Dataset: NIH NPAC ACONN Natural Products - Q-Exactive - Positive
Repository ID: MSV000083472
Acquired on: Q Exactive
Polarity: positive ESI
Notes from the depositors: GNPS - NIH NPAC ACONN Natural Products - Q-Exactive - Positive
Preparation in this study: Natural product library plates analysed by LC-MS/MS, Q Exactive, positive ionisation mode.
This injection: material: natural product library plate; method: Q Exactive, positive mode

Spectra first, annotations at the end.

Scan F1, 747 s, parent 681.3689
Strong (above 25% of base peak): 69.0702 [C5H9+] 129.0909 [C7H13O2+ from *C(OC(C)=O)C(C)CC] 157.0860 [C8H13O3+ from *C(=O)C(OC(C)=O)C(C)CC] | Weak (below 25%): 69.0337 [C4H5O+] 87.0805 [C5H11O+] 97.0647 [C6H9O+] 111.0441 [C6H7O2+] 129.0546 [C6H9O3+] 173.1535 [C10H21O2+] 271.1539 [C14H23O5+ from *C(=O)C(OC(=O)C(OC(C)=O)C(C)CC)C(C)CC]
Scan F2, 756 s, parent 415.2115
Strong (above 25% of base peak): 119.0855 [C9H11+] 355.1917 397.2012 [C24H29O5+ (loss of H2O)] | Weak (below 25%): 238.1327 299.1263 302.8638 313.1444 [C19H21O4+] 327.1590 [C20H23O4+ (loss of C4H8O2)] 341.1381 [C20H21O5+ (loss of C4H10O)] 415.2107 [C24H31O6+ precursor]
Scan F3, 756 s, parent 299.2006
Strong (above 25% of base peak): 69.0701 [C5H9+] 145.0645 [C10H9O+] 173.0960 [C12H13O+] 299.2007 [C20H27O2+ precursor] | Weak (below 25%): 81.0701 [C6H9+] 95.0857 [C7H11+] 183.1164 [C14H15+] 201.1272 [C14H17O+ (loss of C6H10O)] 217.1588 [C15H21O+ (loss of C5H6O)] 281.1891 [C20H25O+ (loss of H2O)]
Scan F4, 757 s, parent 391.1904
Strong (above 25% of base peak): 267.0650 [C16H11O4+] 279.0652 [C17H11O4+] 323.1276 [C20H19O4+ (loss of C5H8)] 335.1276 [C21H19O4+ (loss of C4H8)] 391.1899 [C25H27O4+ precursor] | Weak (below 25%): 69.0702 [C5H9+ from *CC=C(C)C] 251.0706 [C16H11O3+]
Scan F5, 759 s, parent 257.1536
Strong (above 25% of base peak): 229.1583 [C16H21O+ (loss of CO)] 257.1536 [C17H21O2+ precursor] | Weak (below 25%): 95.0490 [C6H7O+] 121.0648 [C8H9O+] 163.1115 [C11H15O+ (loss of C6H6O)] 169.1007 [C13H13+ (loss of C4H8O2)] 183.0805 [C13H11O+ (loss of C4H10O)] 211.1482 [C16H19+ (loss of CH2O2)] 215.1064 [C14H15O2+ (loss of C3H6)] 239.1422 [C17H19O+ (loss of H2O)]

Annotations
F1 (681.3689): C32H56O15, [M+H]+, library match (level 2). SMILES CCC(C)C(OC(C)=O)C(=O)OC(C(=O)OC(C(=O)OC(C(=O)OCC(O)C(O)C(O)C(O)CO)C(C)CC)C(C)CC)C(C)CC. Compound class: Organic acids and derivatives > Peptidomimetics.
F2 (415.2115): C24H31O6+; most likely C24H30O6 as [M+H]+. No structure assigned.
F3 (299.2006): Composition C20H27O2+; not identified further.
F4 (391.1904): Neutral formula C25H26O4 ([M+H]+); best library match Erysubin F, SMILES CC(C)=CCc1cc(-c2coc3c(CC=C(C)C)c(O)ccc3c2=O)ccc1O. Compound class: Phenylpropanoids and polyketides / Isoflavonoids.
F5 (257.1536): Composition C17H21O2+; not identified further.
